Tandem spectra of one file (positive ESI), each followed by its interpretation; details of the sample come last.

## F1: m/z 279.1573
* 123.0797=5 = C8H11O+
* 137.0951=7 = C9H13O+
* 149.0225=100 = C8H5O3+
* 149.0589=12 = C9H9O2+
* 221.1524=4 = C14H21O2+ (loss of C2H2O2)
* 233.1518=4 = C15H21O2+ (loss of CH2O2)
* 261.1460=7 = C16H21O3+ (loss of H2O)
* 279.1560=29 = precursor
Assignment: Ion formula C16H23O4+; adduct and structure open. Likely class: Benzene and substituted derivatives. Confidence 1.00. Retention time: 344 s.

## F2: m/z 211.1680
* 95.0847=6 = C7H11+
* 97.1003=3 = C7H13+
* 109.0640=3 = C7H9O+
* 109.1004=11 = C8H13+
* 123.0797=8 = C8H11O+ (loss of C5H12O)
* 123.1161=6 = C9H15+ (loss of C4H8O2)
* 127.0746=9 = C7H11O2+ (loss of C6H12)
* 137.0953=7 = C9H13O+ (loss of C4H10O)
* 141.0903=5 = C8H13O2+ (loss of C5H10)
* 147.1160=7 = C11H15+ (loss of C2H8O2)
* 151.1109=21 = C10H15O+ (loss of C3H8O)
* 153.0901=3 = C9H13O2+ (loss of C4H10)
* 165.1264=5 = C11H17O+ (loss of C2H6O)
* 165.1627=13 = C12H21+ (loss of CH2O2)
* 175.1108=3
* 193.1212=14
* 193.1576=3 = C13H21O+ (loss of H2O)
* 211.1680=100 = precursor
Assignment: Ion C13H23O2+, likely [M+H]+ of C13H22O2; structure open. Confidence 0.96. Retention time: 346 s.

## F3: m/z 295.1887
* 95.0846=14 = C7H11+
* 97.0641=8 = C6H9O+
* 99.0432=17 = C5H7O2+
* 107.0850=11 = C8H11+
* 109.1003=34 = C8H13+
* 113.0589=8 = C6H9O2+
* 119.0852=9 = C9H11+
* 121.1004=14 = C9H13+
* 123.0797=24 = C8H11O+
* 123.1160=11 = C9H15+
* 135.1162=11 = C10H15+
* 137.0952=22 = C9H13O+
* 149.1315=31 = C11H17+
* 159.1163=11 = C12H15+
* 210.1309=8
* 221.1499=19
* 222.1201=9
* 295.1883=100 = precursor
Assignment: Ion formula C17H27O4+; adduct and structure open. Confidence 0.98. Retention time: 396 s.

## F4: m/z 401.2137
* 101.0589=8 = C5H9O2+
* 111.0434=33 = C6H7O2+
* 119.0484=38 = C8H7O+
* 129.0540=40 = C6H9O3+
* 147.0645=4 = C6H11O4+
* 183.1006=30 = C10H15O3+
* 201.1112=100 = C10H17O4+
* 255.1578=10 = C14H23O4+
* 401.2138=17 = precursor
Assignment: Ion formula C20H33O8+; adduct and structure open. Confidence 1.00. Retention time: 406 s.

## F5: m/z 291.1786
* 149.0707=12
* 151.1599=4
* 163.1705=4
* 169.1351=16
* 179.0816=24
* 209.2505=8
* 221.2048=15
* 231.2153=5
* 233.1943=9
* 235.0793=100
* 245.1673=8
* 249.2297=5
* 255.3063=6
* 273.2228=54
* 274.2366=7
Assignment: No confident match or formula. Retention time: 473 s.

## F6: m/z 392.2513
* 308.1950=100 = C16H26N3O3+ (loss of C5H8O)
* 374.2416=49 = C21H32N3O3+ (loss of H2O)
* 392.2520=50 = precursor
Assignment: Ion C21H34N3O4+, likely [M+H]+ of C21H33N3O4; structure open. Confidence 0.99. Retention time: 500 s.
Chance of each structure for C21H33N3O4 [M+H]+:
- CC(C)(C)C(=O)Nc1cc(NC(=O)C(C)(C)C)c(O)c(NC(=O)C(C)(C)C)c1 (in silico) (0.04)
- CC(C)CC(=O)Nc1cc(NC(=O)CC(C)C)c(O)c(NC(=O)CC(C)C)c1 (in silico) (0.04)
- CCCCC(=O)Nc1cc(NC(=O)CCCC)c(O)c(NC(=O)CCCC)c1 (in silico) (0.03)
- not listed (0.89)

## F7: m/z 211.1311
* 107.0847=7 = C8H11+
* 109.0639=4 = C7H9O+
* 109.1003=5 = C8H13+
* 115.0745=6 = C6H11O2+ (loss of C6H8O)
* 119.0848=8 = C9H11+ (loss of C3H8O3)
* 123.0797=10 = C8H11O+ (loss of C4H8O2)
* 123.1161=7 = C9H15+ (loss of C3H4O3)
* 133.1004=5 = C10H13+ (loss of C2H6O3)
* 137.0953=7 = C9H13O+ (loss of C3H6O2)
* 147.1160=32 = C11H15+ (loss of CH2O2 + H2O)
* 151.1109=100 = C10H15O+ (loss of C2H4O2)
* 153.0901=7 = C9H13O2+ (loss of C3H6O)
* 165.1265=16 = C11H17O+ (loss of CH2O2)
* 175.1107=15 = C12H15O+ (loss of 2 H2O)
* 193.1212=46 = C12H17O2+ (loss of H2O)
* 211.1317=45 = precursor
Assignment: Ion C12H19O3+, likely [M+H]+ of C12H18O3; structure open. Confidence 0.85. Retention time: 202 s.

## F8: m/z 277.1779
* 109.1005=7 = C8H13+
* 149.0589=20 = C9H9O2+
* 155.1059=5 = C9H15O2+
* 165.0537=18 = C9H9O3+
* 193.1213=6 = C12H17O2+ (loss of C5H8O)
* 221.1161=100 = C13H17O3+ (loss of C4H8)
* 259.1678=6 = C17H23O2+ (loss of H2O)
* 277.1780=95 = precursor
Assignment: Ion formula C17H25O3+; adduct and structure open. Confidence 1.00. Retention time: 473 s.

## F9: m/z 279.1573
* 137.0953=4 = C9H13O+
* 149.0224=100 = C8H5O3+
* 149.0588=5 = C9H9O2+
* 261.1829=4
* 279.1562=7 = precursor
Assignment: Ion C16H23O4+, likely [M+H]+ of C16H22O4; structure open. Likely class: Benzene and substituted derivatives. Confidence 0.97. Retention time: 410 s.
Chance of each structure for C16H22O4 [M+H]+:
- Dibutyl phthalate, CCCCOC(=O)c1ccccc1C(=O)OCCCC (0.30)
- Diisobutyl phthalate, CC(C)COC(=O)c1ccccc1C(=O)OCC(C)C (0.07)
- MEHP, CCCCC(CC)COC(=O)c1ccccc1C(=O)O (0.06)
- Octyl hydrogen phthalate, CCCCCCCCOC(=O)c1ccccc1C(=O)O (0.05)
- not listed (0.52)

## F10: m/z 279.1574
* 94.0248=10
* 100.8503=10
* 149.0224=100 = C8H5O3+
* 168.1166=11
* 176.9700=12
* 260.8587=12
* 262.7734=10
* 279.1549=35 = precursor
Assignment: Ion C16H23O4+, likely [M+H]+ of C16H22O4; structure open. Likely class: Benzene and substituted derivatives. Confidence 0.95. Retention time: 13 s.
Chance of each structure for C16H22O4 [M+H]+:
- Octyl hydrogen phthalate, CCCCCCCCOC(=O)c1ccccc1C(=O)O (0.21)
- Diisobutyl phthalate, CC(C)COC(=O)c1ccccc1C(=O)OCC(C)C (0.06)
- Dibutyl phthalate, CCCCOC(=O)c1ccccc1C(=O)OCCCC (0.05)
- 2-Methyl butyl propyl phthalate, CCCOC(=O)c1ccccc1C(=O)OCC(C)CC (0.03)
- not listed (0.65)

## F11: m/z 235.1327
* 95.0484=8 = C6H7O+
* 113.0590=100 = C6H9O2+
* 123.0798=5 = C8H11O+
* 135.0797=7 = C9H11O+
* 149.0591=19 = C9H9O2+ (loss of C5H10O)
* 151.0745=6 = C9H11O2+ (loss of C5H8O)
* 161.0953=7 = C11H13O+ (loss of C3H6O2)
* 165.0902=7 = C10H13O2+ (loss of C4H6O)
* 167.0695=22 = C9H11O3+ (loss of C5H8)
* 175.1110=8 = C12H15O+ (loss of C2H4O2)
* 179.0694=19 = C10H11O3+ (loss of C4H8)
* 179.1058=5 = C11H15O2+ (loss of C3H4O)
* 189.0901=8 = C12H13O2+ (loss of C2H6O)
* 189.1267=23 = C13H17O+ (loss of CH2O2)
* 217.0847=15
* 217.1214=63 = C14H17O2+ (loss of H2O)
* 217.1583=8
* 235.1323=74 = precursor
Assignment: Ion C14H19O3+, likely [M+H]+ of C14H18O3; structure open. Confidence 0.93. Retention time: 383 s.

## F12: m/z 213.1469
* 95.0846=13 = C7H11+
* 97.0639=11 = C6H9O+
* 109.1004=18 = C8H13+
* 119.0482=18
* 121.1004=17 = C9H13+ (loss of C3H8O3)
* 123.1162=11 = C9H15+ (loss of C3H6O3)
* 125.0591=12 = C7H9O2+ (loss of C5H12O)
* 139.0019=16
* 139.0744=11 = C8H11O2+ (loss of C4H10O)
* 139.1110=11 = C9H15O+ (loss of C3H6O2)
* 149.1316=44 = C11H17+ (loss of CH2O2 + H2O)
* 153.0900=11 = C9H13O2+ (loss of C3H8O)
* 167.1421=85 = C11H19O+ (loss of CH2O2)
* 177.1265=11 = C12H17O+ (loss of 2 H2O)
* 185.0948=21
* 185.1525=52 = C11H21O2+ (loss of CO)
* 195.1369=43 = C12H19O2+ (loss of H2O)
* 213.1484=100 = precursor
Assignment: Ion formula C12H21O3+; adduct and structure open. Confidence 1.00. Retention time: 340 s.

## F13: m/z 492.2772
* 95.0846=25 = C7H11+
* 97.0640=84 = C6H9O+
* 99.0432=100 = C5H7O2+
* 101.0590=48 = C5H9O2+
* 109.0644=11 = C7H9O+
* 111.0795=33 = C7H11O+
* 113.0589=56 = C6H9O2+
* 115.0745=51 = C6H11O2+
* 123.0796=38 = C8H11O+
* 125.0593=10 = C7H9O2+
* 131.0695=80 = C6H11O3+
* 137.0953=14 = C9H13O+
* 139.0744=13 = C8H11O2+
* 141.0902=20 = C8H13O2+
* 142.0987=10
* 157.0850=13 = C8H13O3+
* 362.2177=17
* 492.2753=69 = precursor
Assignment: Ion formula C23H42NO10+; adduct and structure open. Confidence 0.95. Retention time: 214 s.

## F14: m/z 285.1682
* 137.0590=10 = C8H9O2+
* 151.0746=15 = C9H11O2+
* 151.1473=15 = C11H19+
* 155.0695=7 = C8H11O3+
* 165.0902=11 = C10H13O2+
* 169.0851=6 = C9H13O3+
* 175.1472=7 = C13H19+
* 179.0693=6
* 183.0641=12 = C9H11O4+
* 197.0798=15 = C10H13O4+ (loss of C5H12O)
* 203.1419=7 = C14H19O+ (loss of CH6O4)
* 211.0953=6 = C11H15O4+ (loss of C4H10O)
* 211.1681=10 = C13H23O2+ (loss of C2H2O3)
* 221.1523=15 = C14H21O2+ (loss of CH2O2 + H2O)
* 239.1628=81 = C14H23O3+ (loss of CH2O2)
* 249.1471=9 = C15H21O3+ (loss of 2 H2O)
* 267.1577=47 = C15H23O4+ (loss of H2O)
* 285.1680=100 = precursor
Assignment: Ion formula C15H25O5+; adduct and structure open. Confidence 1.00. Retention time: 168 s.

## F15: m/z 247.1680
* 125.0954=4 = C8H13O+
* 135.0797=7 = C9H11O+
* 149.0590=16 = C9H9O2+ (loss of C7H14)
* 149.0953=5 = C10H13O+ (loss of C6H10O)
* 163.0745=3 = C10H11O2+ (loss of C6H12)
* 163.1110=5 = C11H15O+ (loss of C5H8O)
* 173.0952=5 = C12H13O+ (loss of C4H10O)
* 175.1108=4 = C12H15O+ (loss of C4H8O)
* 177.0900=24 = C11H13O2+ (loss of C5H10)
* 187.1105=3 = C13H15O+ (loss of C3H8O)
* 189.1266=5 = C13H17O+ (loss of C3H6O)
* 191.1057=26 = C12H15O2+ (loss of C4H8)
* 201.1263=12 = C14H17O+ (loss of C2H6O)
* 203.1418=4 = C14H19O+ (loss of C2H4O)
* 219.1369=4 = C14H19O2+ (loss of C2H4)
* 229.1214=3
* 229.1574=15 = C16H21O+ (loss of H2O)
* 247.1675=100 = precursor
Assignment: Ion formula C16H23O2+; adduct and structure open. Confidence 1.00. Retention time: 444 s.

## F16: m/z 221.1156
* 125.0589=1 = C7H9O2+ (loss of C6H8O)
* 135.0797=1 = C9H11O+ (loss of C4H6O2)
* 137.0589=8 = C8H9O2+ (loss of C5H8O)
* 147.0797=4 = C10H11O+ (loss of C3H6O2)
* 151.0745=4 = C9H11O2+ (loss of C4H6O)
* 151.1107=2 = C10H15O+ (loss of C3H2O2)
* 161.0952=1 = C11H13O+ (loss of C2H4O2)
* 165.0537=30 = C9H9O3+ (loss of C4H8)
* 165.0903=4 = C10H13O2+ (loss of C3H4O)
* 175.1109=3 = C12H15O+ (loss of CH2O2)
* 179.1057=16 = C11H15O2+ (loss of C2H2O)
* 193.1213=13 = C12H17O2+ (loss of CO)
* 203.1058=2 = C13H15O2+ (loss of H2O)
* 203.1419=2
* 221.1162=100 = precursor
Assignment: Ion formula C13H17O3+; adduct and structure open. Confidence 1.00. Retention time: 500 s.

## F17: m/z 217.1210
* 95.0483=1 = C6H7O+
* 111.0434=4 = C6H7O2+
* 133.0640=2 = C9H9O+ (loss of C5H8O)
* 135.0797=2 = C9H11O+ (loss of C5H6O)
* 147.0796=3 = C10H11O+ (loss of C4H6O)
* 149.0591=1 = C9H9O2+ (loss of C5H8)
* 155.0694=11
* 159.0798=1 = C11H11O+ (loss of C3H6O)
* 159.1159=1 = C12H15+ (loss of C2H2O2)
* 161.0589=11 = C10H9O2+ (loss of C4H8)
* 161.0952=6 = C11H13O+ (loss of C3H4O)
* 173.0799=8
* 175.1109=5 = C12H15O+ (loss of C2H2O)
* 189.0533=3
* 189.0900=17 = C12H13O2+ (loss of C2H4)
* 189.1267=3 = C13H17O+ (loss of CO)
* 199.1089=1
* 217.1209=100 = precursor
Assignment: Ion formula C14H17O2+; adduct and structure open. Confidence 0.98. Retention time: 326 s.

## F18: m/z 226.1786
* 95.0849=9 = C7H11+
* 100.1113=12 = C6H14N+
* 107.0483=16 = C7H7O+
* 109.1014=6 = C8H13+
* 121.1004=8 = C9H13+
* 122.1036=5
* 135.1165=5 = C10H15+ (loss of C3H9NO2)
* 156.1193=5
* 163.1474=16 = C12H19+ (loss of CH5NO2)
* 180.1736=25 = C12H22N+ (loss of CH2O2)
* 181.1575=8 = C12H21O+ (loss of CH3NO)
* 194.1532=5 = C12H20NO+ (loss of CH4O)
* 198.0986=22
* 198.1838=8 = C12H24NO+ (loss of CO)
* 208.1418=7
* 208.1679=41 = C13H22NO+ (loss of H2O)
* 209.1521=8 = C13H21O2+ (loss of NH3)
* 226.1786=100 = precursor
Assignment: Ion formula C13H24NO2+; adduct and structure open. Confidence 0.98. Retention time: 377 s.

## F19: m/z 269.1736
* 95.0848=19 = C7H11+
* 109.1005=38 = C8H13+
* 121.1005=12 = C9H13+
* 123.1162=29 = C9H15+
* 139.0748=19 = C8H11O2+
* 151.1474=18 = C11H19+
* 153.0903=24 = C9H13O2+
* 163.1474=39 = C12H19+
* 165.1630=75 = C12H21+
* 167.0694=13 = C9H11O3+
* 181.0852=13 = C10H13O3+ (loss of C5H12O)
* 181.1579=16 = C12H21O+ (loss of C3H4O3)
* 191.1422=14 = C13H19O+ (loss of C2H6O3)
* 205.1579=24 = C14H21O+ (loss of CH2O2 + H2O)
* 209.1527=100 = C13H21O2+ (loss of C2H4O2)
* 233.1525=24 = C15H21O2+ (loss of 2 H2O)
* 251.1630=35 = C15H23O3+ (loss of H2O)
* 269.1734=61 = precursor
Assignment: Ion formula C15H25O4+; adduct and structure open. Confidence 0.99. Retention time: 164 s.

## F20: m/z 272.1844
* 90.0541=32
* 98.0957=38
* 109.1002=13 = C8H13+
* 116.1065=19
* 132.1009=30
* 153.0903=19 = C9H13O2+
* 154.0933=26
* 169.0851=27 = C9H13O3+
* 170.0885=41
* 174.1481=22 = C9H20NO2+ (loss of C5H6O2)
* 195.1368=100 = C12H19O2+ (loss of C2H7NO2)
* 197.0801=13
* 198.0836=37
* 208.1536=18 = C9H22NO4+ (loss of C5H4)
* 226.1503=20
* 254.1722=15
* 255.1577=91 = C14H23O4+ (loss of NH3)
* 272.1838=90 = precursor
Assignment: Ion formula C14H26NO4+; adduct and structure open. Confidence 0.94. Retention time: 165 s.

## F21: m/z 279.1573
* 137.0951=5 = C9H13O+
* 149.0224=100 = C8H5O3+
Assignment: Ion C16H23O4+, likely [M+H]+ of C16H22O4; structure open. Likely class: Benzene and substituted derivatives. Confidence 0.97. Retention time: 472 s.
Chance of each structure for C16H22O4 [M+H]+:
- Dibutyl phthalate, CCCCOC(=O)c1ccccc1C(=O)OCCCC (0.30)
- Diisobutyl phthalate, CC(C)COC(=O)c1ccccc1C(=O)OCC(C)C (0.07)
- MEHP, CCCCC(CC)COC(=O)c1ccccc1C(=O)O (0.06)
- Octyl hydrogen phthalate, CCCCCCCCOC(=O)c1ccccc1C(=O)O (0.05)
- not listed (0.52)

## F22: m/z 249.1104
* 99.0434=6 = C5H7O2+
* 121.0277=5 = C7H5O2+
* 127.0747=16 = C7H11O2+
* 135.0797=11 = C9H11O+
* 149.0591=100 = C9H9O2+
* 175.0745=20 = C11H11O2+ (loss of C3H6O2)
* 175.1109=15 = C12H15O+ (loss of C2H2O3)
* 179.1059=6 = C11H15O2+ (loss of C3H2O2)
* 189.0900=15 = C12H13O2+ (loss of C2H4O2)
* 191.1059=6 = C12H15O2+ (loss of C2H2O2)
* 203.1058=21 = C13H15O2+ (loss of CH2O2)
* 203.1420=7
* 221.1163=19 = C13H17O3+ (loss of CO)
* 221.1500=9
* 231.1005=12 = C14H15O3+ (loss of H2O)
* 231.1368=13
* 231.1731=9
* 249.1111=41 = precursor
Assignment: Ion formula C14H17O4+; adduct and structure open. Confidence 1.00. Retention time: 358 s.

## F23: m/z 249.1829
* 109.1005=4 = C8H13+
* 135.0797=15 = C9H11O+
* 149.0590=26 = C9H9O2+
* 149.0953=7 = C10H13O+
* 151.0745=8 = C9H11O2+ (loss of C7H14)
* 163.1111=3 = C11H15O+ (loss of C5H10O)
* 175.0746=5
* 175.1109=14 = C12H15O+ (loss of C4H10O)
* 179.1057=8 = C11H15O2+ (loss of C5H10)
* 189.0901=4
* 193.1213=7 = C12H17O2+ (loss of C4H8)
* 203.1057=5
* 221.1160=5
* 221.1499=4
* 231.1002=4
* 231.1368=3
* 231.1731=8 = C16H23O+ (loss of H2O)
* 249.1833=100 = precursor
Assignment: Ion formula C16H25O2+; adduct and structure open. Confidence 1.00. Retention time: 219 s.

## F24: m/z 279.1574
* 104.0169=9
* 109.1003=14 = C8H13+
* 149.0225=100 = C8H5O3+
* 149.1255=9
* 173.0321=8
* 180.9300=10
* 260.8578=16
* 279.1568=48 = precursor
Assignment: Ion C16H23O4+, likely [M+H]+ of C16H22O4; structure open. Confidence 0.90. Retention time: 141 s.
Chance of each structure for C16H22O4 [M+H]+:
- Dibutyl phthalate, CCCCOC(=O)c1ccccc1C(=O)OCCCC (0.26)
- Diisobutyl phthalate, CC(C)COC(=O)c1ccccc1C(=O)OCC(C)C (0.06)
- MEHP, CCCCC(CC)COC(=O)c1ccccc1C(=O)O (0.05)
- Octyl hydrogen phthalate, CCCCCCCCOC(=O)c1ccccc1C(=O)O (0.04)
- not listed (0.59)

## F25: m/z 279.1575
* 92.9554=10
* 95.0850=8 = C7H11+
* 113.0478=8
* 121.1003=14 = C9H13+
* 124.0115=9
* 126.8734=10
* 149.0226=100 = C8H5O3+
* 261.2246=9
* 279.1560=34 = precursor
Assignment: Ion C16H23O4+, likely [M+H]+ of C16H22O4; structure open. Confidence 0.97. Retention time: 76 s.
Chance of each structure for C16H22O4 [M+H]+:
- Dibutyl phthalate, CCCCOC(=O)c1ccccc1C(=O)OCCCC (0.30)
- Diisobutyl phthalate, CC(C)COC(=O)c1ccccc1C(=O)OCC(C)C (0.04)
- Octyl hydrogen phthalate, CCCCCCCCOC(=O)c1ccccc1C(=O)O (0.03)
- not listed (0.63)

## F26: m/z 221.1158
* 99.0433=30 = C5H7O2+
* 123.0797=2 = C8H11O+ (loss of C5H6O2)
* 137.0590=4 = C8H9O2+ (loss of C5H8O)
* 139.0719=5
* 147.0797=2 = C10H11O+ (loss of C3H6O2)
* 149.0590=5 = C9H9O2+ (loss of C4H8O)
* 151.0720=5
* 161.0953=3 = C11H13O+ (loss of C2H4O2)
* 161.1316=2
* 163.1109=4 = C11H15O+ (loss of C2H2O2)
* 165.0537=17 = C9H9O3+ (loss of C4H8)
* 175.1109=8 = C12H15O+ (loss of CH2O2)
* 179.1056=11 = C11H15O2+ (loss of C2H2O)
* 193.0850=5 = C11H13O3+ (loss of C2H4)
* 193.1212=8 = C12H17O2+ (loss of CO)
* 203.1058=13 = C13H15O2+ (loss of H2O)
* 203.1419=3
* 221.1163=100 = precursor
Assignment: Ion formula C13H17O3+; adduct and structure open. Confidence 1.00. Retention time: 309 s.

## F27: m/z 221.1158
* 99.0434=2 = C5H7O2+
* 121.0641=3 = C8H9O+
* 125.0591=3 = C7H9O2+ (loss of C6H8O)
* 133.1006=2 = C10H13+ (loss of C3H4O3)
* 135.0796=2 = C9H11O+ (loss of C4H6O2)
* 137.0590=13 = C8H9O2+ (loss of C5H8O)
* 149.0590=5 = C9H9O2+ (loss of C4H8O)
* 151.0745=3 = C9H11O2+ (loss of C4H6O)
* 151.1109=4 = C10H15O+ (loss of C3H2O2)
* 161.0954=2 = C11H13O+ (loss of C2H4O2)
* 165.0538=40 = C9H9O3+ (loss of C4H8)
* 175.1109=7 = C12H15O+ (loss of CH2O2)
* 179.1057=24 = C11H15O2+ (loss of C2H2O)
* 193.0850=10 = C11H13O3+ (loss of C2H4)
* 193.1214=19 = C12H17O2+ (loss of CO)
* 203.1058=9 = C13H15O2+ (loss of H2O)
* 203.1779=2
* 221.1163=100 = precursor
Assignment: Ion formula C13H17O3+; adduct and structure open. Confidence 1.00. Retention time: 436 s.

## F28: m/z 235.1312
* 95.0484=7 = C6H7O+
* 113.0590=92 = C6H9O2+
* 123.0795=9 = C8H11O+
* 135.0798=15 = C9H11O+
* 149.0589=18 = C9H9O2+ (loss of C5H10O)
* 151.0744=13 = C9H11O2+ (loss of C5H8O)
* 161.0953=10 = C11H13O+ (loss of C3H6O2)
* 167.0695=25 = C9H11O3+ (loss of C5H8)
* 175.1110=12 = C12H15O+ (loss of C2H4O2)
* 177.1265=9 = C12H17O+ (loss of C2H2O2)
* 179.0694=17 = C10H11O3+ (loss of C4H8)
* 189.0900=10 = C12H13O2+ (loss of C2H6O)
* 189.1267=24 = C13H17O+ (loss of CH2O2)
* 193.1213=7 = C12H17O2+ (loss of C2H2O)
* 217.0847=33
* 217.1214=54 = C14H17O2+ (loss of H2O)
* 217.1585=10
* 235.1319=100 = precursor
Assignment: Ion C14H19O3+, likely [M+H]+ of C14H18O3; structure open. Confidence 0.93. Retention time: 222 s.

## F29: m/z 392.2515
* 308.1950=100 = C16H26N3O3+ (loss of C5H8O)
* 374.2416=50 = C21H32N3O3+ (loss of H2O)
* 392.2521=49 = precursor
Assignment: Ion C21H34N3O4+, likely [M+H]+ of C21H33N3O4; structure open. Likely class: Benzene and substituted derivatives. Confidence 0.99. Retention time: 435 s.
Chance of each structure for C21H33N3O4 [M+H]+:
- CC(C)(C)C(=O)Nc1cc(NC(=O)C(C)(C)C)c(O)c(NC(=O)C(C)(C)C)c1 (in silico) (0.04)
- CC(C)CC(=O)Nc1cc(NC(=O)CC(C)C)c(O)c(NC(=O)CC(C)C)c1 (in silico) (0.04)
- CCCCC(=O)Nc1cc(NC(=O)CCCC)c(O)c(NC(=O)CCCC)c1 (in silico) (0.03)
- not listed (0.89)

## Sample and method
Organism: Homo sapiens
MS platform: LTQ Orbitrap Velos
Extract: MPLEx chloroform phase (lipids)
Treatment: mock infection
Material: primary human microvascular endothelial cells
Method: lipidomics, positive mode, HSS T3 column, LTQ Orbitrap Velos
Time: 24 h
Data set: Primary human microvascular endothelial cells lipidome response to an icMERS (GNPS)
